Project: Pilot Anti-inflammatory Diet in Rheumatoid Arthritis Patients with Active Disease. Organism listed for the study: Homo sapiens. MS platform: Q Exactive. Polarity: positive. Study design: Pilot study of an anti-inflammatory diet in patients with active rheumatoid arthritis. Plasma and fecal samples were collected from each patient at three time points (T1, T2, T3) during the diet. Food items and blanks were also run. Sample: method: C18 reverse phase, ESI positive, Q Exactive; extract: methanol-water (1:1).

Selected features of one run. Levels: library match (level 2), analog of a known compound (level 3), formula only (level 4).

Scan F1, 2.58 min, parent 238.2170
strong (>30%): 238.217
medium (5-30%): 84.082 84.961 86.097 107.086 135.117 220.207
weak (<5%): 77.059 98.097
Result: Likely formula C15H27NO ([M+H]+, ion C15H28NO+). (p = 0.93).
Chance of each structure for C15H27NO [M+H]+: 0.26 1-methyl-2-piperidin-1-yl-4-prop-1-en-2-ylcyclohexan-1-ol, C=C(C)C1CCC(C)(O)C(N2CCCCC2)C1; 0.15 4,7,7-trimethyl-3-piperidin-1-ylbicyclo[2.2.1]heptan-2-ol, CC1(C)C2CCC1(C)C(N1CCCCC1)C2O; 0.12 C=C(C)C1CCC(C)(O)C(N2CC2C(C)C)C1; 0.11 2,6,6-trimethyl-3-piperidin-1-ylbicyclo[3.1.1]heptan-2-ol, CC1(C)C2CC(N3CCCCC3)C(C)(O)C1C2; 0.09 CC1(C)C2CCC1(CN1CCCCC1)C(O)C2; 0.27 something else
Annotated peaks: 84.082: C5H10N+; 86.097: C5H12N+; 98.097: C6H12N+; 107.086: C8H11+; 135.117: C10H15+; 220.207: C15H26N+; 238.217: C15H28NO+ (precursor)

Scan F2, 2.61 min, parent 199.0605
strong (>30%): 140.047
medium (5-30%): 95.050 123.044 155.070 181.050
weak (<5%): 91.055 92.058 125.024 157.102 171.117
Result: Neutral formula C9H10O5 ([M+H]+); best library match Syringic acid, SMILES c1(O)c(OC)cc(C(=O)O)cc1OC. Belongs to Benzenoids > Benzene and substituted derivatives.
Annotated peaks: 95.050: C6H7O+; 123.044: C7H7O2+; 125.024: C6H5O3+; 140.047: C7H8O3+•; 155.070: C8H11O3+; 181.050: C9H9O4+

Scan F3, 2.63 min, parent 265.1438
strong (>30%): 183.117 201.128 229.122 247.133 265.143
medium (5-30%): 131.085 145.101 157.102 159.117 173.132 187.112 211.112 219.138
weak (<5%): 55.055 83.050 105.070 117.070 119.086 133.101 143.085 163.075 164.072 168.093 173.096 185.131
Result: Likely formula C15H20O4 ([M+H]+, ion C15H21O4+). Likely class: Prenol lipids. (p = 0.92).
Annotated peaks: 55.055: C4H7+; 83.050: C5H7O+; 105.070: C8H9+; 117.070: C9H9+; 119.086: C9H11+; 131.085: C10H11+; 133.101: C10H13+; 143.085: C11H11+; 145.101: C11H13+; 157.102: C12H13+; 159.117: C12H15+; 163.075: C10H11O2+; 173.096: C12H13O+; 173.132: C13H17+; 183.117: C14H15+; 187.112: C13H15O+; 201.128: C14H17O+; 211.112: C15H15O+; 219.138: C14H19O2+; 229.122: C15H17O2+; 247.133: C15H19O3+; 265.143: C15H21O4+ (precursor)

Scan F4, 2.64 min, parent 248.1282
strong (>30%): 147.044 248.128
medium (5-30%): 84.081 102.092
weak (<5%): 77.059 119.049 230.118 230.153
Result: Likely formula C14H17NO3 ([M+H]+, ion C14H18NO3+). Likely class: Cinnamic acids and derivatives. (p = 0.78).
Chance of each structure for C14H17NO3 [M+H]+: 0.12 O=C(C=Cc1ccc(O)cc1)N1CCCC(O)C1; 0.05 O=C(C=Cc1ccc(O)cc1)N1CCCC1CO; 0.83 something else
Annotated peaks: 84.081: C5H10N+; 102.092: C5H12NO+; 147.044: C9H7O2+; 248.128: C14H18NO3+ (precursor)

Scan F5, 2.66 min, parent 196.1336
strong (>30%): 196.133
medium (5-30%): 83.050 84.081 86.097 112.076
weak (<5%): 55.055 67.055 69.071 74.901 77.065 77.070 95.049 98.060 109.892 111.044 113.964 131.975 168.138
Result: Ion formula C11H18NO2+; adduct and structure open. (p = 0.98).
Annotated peaks: 55.055: C4H7+; 67.055: C5H7+; 69.071: C5H9+; 83.050: C5H7O+; 84.081: C5H10N+; 86.097: C5H12N+; 95.049: C6H7O+; 98.060: C5H8NO+; 111.044: C6H7O2+; 112.076: C6H10NO+; 168.138: C10H18NO+; 196.133: C11H18NO2+ (precursor)

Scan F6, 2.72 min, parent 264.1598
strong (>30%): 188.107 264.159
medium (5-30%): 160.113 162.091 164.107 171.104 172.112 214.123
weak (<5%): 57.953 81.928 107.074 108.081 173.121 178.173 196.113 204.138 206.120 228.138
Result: Ion formula C15H22NO3+; adduct and structure open. (p = 0.99).
Annotated peaks: 108.081: C7H10N+; 160.113: C11H14N+; 162.091: C10H12NO+; 164.107: C10H14NO+; 171.104: C12H13N+•; 172.112: C12H14N+; 173.121: C12H15N+•; 188.107: C12H14NO+; 196.113: C14H14N+; 204.138: C13H18NO+; 214.123: C14H16NO+; 264.159: C15H22NO3+ (precursor)

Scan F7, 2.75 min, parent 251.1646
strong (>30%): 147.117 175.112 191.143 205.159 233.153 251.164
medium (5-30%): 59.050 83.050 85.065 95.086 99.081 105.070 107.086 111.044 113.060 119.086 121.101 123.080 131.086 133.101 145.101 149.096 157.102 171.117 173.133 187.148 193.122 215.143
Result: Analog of 8-Epi-Xanthatine (C=C1C(=O)OC2CC(C)C(C=CC(C)=O)=CCC12); mass difference +4.0313, +H4. Likely C15H22O3, observed as [M+H]+. Treat the relationship as a lead only.
Annotated peaks: 99.081: C6H11O+; 105.070: C8H9+; 119.086: C9H11+; 121.101: C9H13+; 131.086: C10H11+; 133.101: C10H13+; 145.101: C11H13+; 147.117: C11H15+; 149.096: C10H13O+; 157.102: C12H13+; 173.133: C13H17+; 175.112: C12H15O+; 187.148: C14H19+; 191.143: C13H19O+; 193.122: C12H17O2+; 205.159: C14H21O+; 215.143: C15H19O+; 233.153: C15H21O2+; 251.164: C15H23O3+ (precursor)

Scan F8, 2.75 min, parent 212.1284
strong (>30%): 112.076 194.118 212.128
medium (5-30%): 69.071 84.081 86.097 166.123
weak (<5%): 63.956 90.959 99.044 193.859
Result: Ion formula C11H18NO3+; adduct and structure open. (p = 1.00).
Annotated peaks: 69.071: C5H9+; 84.081: C5H10N+; 86.097: C5H12N+; 112.076: C6H10NO+; 166.123: C10H16NO+; 194.118: C11H16NO2+; 212.128: C11H18NO3+ (precursor)

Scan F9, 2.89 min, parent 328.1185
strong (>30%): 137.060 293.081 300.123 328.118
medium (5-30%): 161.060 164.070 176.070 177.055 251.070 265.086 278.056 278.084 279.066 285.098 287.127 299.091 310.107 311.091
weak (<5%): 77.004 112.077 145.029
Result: Tentative composition C18H18NO5+. (p = 0.82).
Annotated peaks: 112.077: C6H10NO+; 137.060: C8H9O2+; 145.029: C9H5O2+; 161.060: C10H9O2+; 164.070: C9H10NO2+; 176.070: C10H10NO2+; 177.055: C10H9O3+; 251.070: C16H11O3+; 265.086: C17H13O3+; 279.066: C17H11O4+; 293.081: C18H13O4+; 299.091: C17H15O5+; 300.123: C17H18NO4+; 310.107: C18H16NO4+; 311.091: C18H15O5+; 328.118: C18H18NO5+ (precursor)

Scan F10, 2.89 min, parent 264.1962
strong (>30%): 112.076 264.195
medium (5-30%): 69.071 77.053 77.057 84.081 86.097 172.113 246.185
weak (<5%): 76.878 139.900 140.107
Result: Ion formula C16H26NO2+; adduct and structure open. (p = 0.98).
Annotated peaks: 69.071: C5H9+; 84.081: C5H10N+; 86.097: C5H12N+; 112.076: C6H10NO+; 140.107: C8H14NO+; 246.185: C16H24NO+; 264.195: C16H26NO2+ (precursor)

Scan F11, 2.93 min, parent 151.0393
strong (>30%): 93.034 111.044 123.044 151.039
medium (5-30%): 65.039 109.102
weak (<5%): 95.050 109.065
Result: Likely formula C8H6O3 ([M+H]+, ion C8H7O3+). (p = 1.00).
Chance of each structure for C8H6O3 [M+H]+: 0.32 Piperonal, O=Cc1ccc2c(c1)OCO2; 0.05 2,4-dioxabicyclo[3.3.1]nona-1(9),5,7-triene-6-carbaldehyde, O=Cc1ccc2cc1OCO2; 0.63 something else
Annotated peaks: 65.039: C5H5+; 93.034: C6H5O+; 123.044: C7H7O2+; 151.039: C8H7O3+ (precursor)

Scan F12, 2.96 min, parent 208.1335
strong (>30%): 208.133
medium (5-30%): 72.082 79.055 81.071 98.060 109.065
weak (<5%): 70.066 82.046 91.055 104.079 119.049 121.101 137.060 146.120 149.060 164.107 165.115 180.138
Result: Ion formula C12H18NO2+; adduct and structure open. (p = 0.97).
Annotated peaks: 70.066: C4H8N+; 72.082: C4H10N+; 79.055: C6H7+; 81.071: C6H9+; 91.055: C7H7+; 98.060: C5H8NO+; 109.065: C7H9O+; 119.049: C8H7O+; 121.101: C9H13+; 137.060: C8H9O2+; 149.060: C9H9O2+; 164.107: C10H14NO+; 165.115: C10H15NO+•; 180.138: C11H18NO+; 208.133: C12H18NO2+ (precursor)

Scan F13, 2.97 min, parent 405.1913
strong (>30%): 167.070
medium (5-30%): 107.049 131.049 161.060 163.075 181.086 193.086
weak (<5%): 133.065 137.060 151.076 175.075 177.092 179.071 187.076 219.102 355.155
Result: Ion formula C22H29O7+; adduct and structure open. (p = 1.00).
Annotated peaks: 107.049: C7H7O+; 131.049: C9H7O+; 133.065: C9H9O+; 161.060: C10H9O2+; 163.075: C10H11O2+; 167.070: C9H11O3+; 181.086: C10H13O3+; 193.086: C11H13O3+

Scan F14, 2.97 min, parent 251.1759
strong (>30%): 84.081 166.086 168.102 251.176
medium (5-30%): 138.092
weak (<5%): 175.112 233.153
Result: Ion formula C14H23N2O2+; adduct and structure open. (p = 0.98).
Annotated peaks: 84.081: C5H10N+; 138.092: C8H12NO+; 166.086: C9H12NO2+; 168.102: C9H14NO2+; 251.176: C14H23N2O2+ (precursor)

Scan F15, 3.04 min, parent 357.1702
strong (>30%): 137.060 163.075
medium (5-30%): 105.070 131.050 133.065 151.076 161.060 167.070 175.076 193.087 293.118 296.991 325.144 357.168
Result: Level 3: related to the [M+H-2H2O]+ ion of Secoisolariciresinol, COc1cc(CC(CO)C(CO)Cc2ccc(O)c(OC)c2)ccc1O, with +CH2O (+30.0106 Da). That gives C21H25O5+. Treat the relationship as a lead only.
Annotated peaks: 105.070: C8H9+; 131.050: C9H7O+; 133.065: C9H9O+; 137.060: C8H9O2+; 151.076: C9H11O2+; 161.060: C10H9O2+; 163.075: C10H11O2+; 167.070: C9H11O3+; 175.076: C11H11O2+; 293.118: C19H17O3+; 325.144: C20H21O4+; 357.168: C21H25O5+ (precursor)

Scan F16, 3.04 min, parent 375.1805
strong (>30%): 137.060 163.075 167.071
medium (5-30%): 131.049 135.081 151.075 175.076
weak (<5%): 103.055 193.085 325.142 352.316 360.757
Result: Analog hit: Secoisolariciresinol | COc1cc(CC(CO)C(CO)Cc2ccc(O)c(OC)c2)ccc1O | [M+H-H2O]+ | delta +30.0106 | +CH2O. That gives C21H27O6+. The formula is firmer than the structure.
Annotated peaks: 103.055: C8H7+; 131.049: C9H7O+; 135.081: C9H11O+; 137.060: C8H9O2+; 151.075: C9H11O2+; 163.075: C10H11O2+; 167.071: C9H11O3+; 175.076: C11H11O2+

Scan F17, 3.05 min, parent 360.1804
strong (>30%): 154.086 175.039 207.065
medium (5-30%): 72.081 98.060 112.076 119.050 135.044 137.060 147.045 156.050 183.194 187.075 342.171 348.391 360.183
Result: Likely formula C20H25NO5 ([M+H]+, ion C20H26NO5+). Likely class: Cinnamic acids and derivatives. (p = 0.71).
Annotated peaks: 72.081: C4H10N+; 98.060: C5H8NO+; 112.076: C6H10NO+; 119.050: C8H7O+; 135.044: C8H7O2+; 137.060: C8H9O2+; 147.045: C9H7O2+; 154.086: C8H12NO2+; 175.039: C10H7O3+; 187.075: C12H11O2+; 207.065: C11H11O4+; 342.171: C20H24NO4+; 360.183: C20H26NO5+ (precursor)

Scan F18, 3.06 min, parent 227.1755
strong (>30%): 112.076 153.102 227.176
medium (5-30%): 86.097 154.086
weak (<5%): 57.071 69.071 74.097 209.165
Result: Ion formula C12H23N2O2+; adduct and structure open. Likely class: Piperidines. (p = 0.98).
Annotated peaks: 57.071: C4H9+; 74.097: C4H12N+; 86.097: C5H12N+; 112.076: C6H10NO+; 153.102: C8H13N2O+; 154.086: C8H12NO2+; 209.165: C12H21N2O+; 227.176: C12H23N2O2+ (precursor)

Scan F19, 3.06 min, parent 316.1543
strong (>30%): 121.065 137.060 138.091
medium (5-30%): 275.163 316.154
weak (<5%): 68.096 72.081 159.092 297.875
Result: Ion formula C18H22NO4+; adduct and structure open. Likely class: Phenols. (p = 1.00).
Annotated peaks: 121.065: C8H9O+; 137.060: C8H9O2+; 138.091: C8H12NO+; 316.154: C18H22NO4+ (precursor)

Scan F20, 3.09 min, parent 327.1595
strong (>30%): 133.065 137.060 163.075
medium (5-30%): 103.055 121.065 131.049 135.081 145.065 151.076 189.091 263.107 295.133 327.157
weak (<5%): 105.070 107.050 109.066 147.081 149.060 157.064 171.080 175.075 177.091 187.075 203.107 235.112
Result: Ion formula C20H23O4+; adduct and structure open. (p = 1.00).
Chance of each structure: 0.30 Secoisolariciresinol, COc1cc(CC(CO)C(CO)Cc2ccc(O)c(OC)c2)ccc1O as [M+H-2H2O]+; 0.03 COc1ccc2c(c1)CC(C1COc3ccc(OC)cc3C1)CO2 as [M+H]+; 0.67 something else
Annotated peaks: 103.055: C8H7+; 105.070: C8H9+; 121.065: C8H9O+; 131.049: C9H7O+; 133.065: C9H9O+; 135.081: C9H11O+; 137.060: C8H9O2+; 145.065: C10H9O+; 151.076: C9H11O2+; 163.075: C10H11O2+; 187.075: C12H11O2+; 189.091: C12H13O2+; 203.107: C13H15O2+; 235.112: C17H15O+; 263.107: C18H15O2+; 295.133: C19H19O3+; 327.157: C20H23O4+ (precursor)

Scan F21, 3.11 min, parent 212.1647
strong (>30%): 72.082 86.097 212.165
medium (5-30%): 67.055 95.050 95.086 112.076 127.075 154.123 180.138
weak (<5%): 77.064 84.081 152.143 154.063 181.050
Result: Ion formula C12H22NO2+; adduct and structure open. (p = 0.98).
Annotated peaks: 67.055: C5H7+; 72.082: C4H10N+; 86.097: C5H12N+; 95.050: C6H7O+; 95.086: C7H11+; 112.076: C6H10NO+; 127.075: C7H11O2+; 152.143: C10H18N+; 154.123: C9H16NO+; 180.138: C11H18NO+; 212.165: C12H22NO2+ (precursor)

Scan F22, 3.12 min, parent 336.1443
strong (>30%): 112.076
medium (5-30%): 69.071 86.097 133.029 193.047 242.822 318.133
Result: Tentative composition C17H22NO6+. (p = 0.71).
Annotated peaks: 69.071: C5H9+; 86.097: C5H12N+; 112.076: C6H10NO+; 133.029: C8H5O2+; 318.133: C17H20NO5+
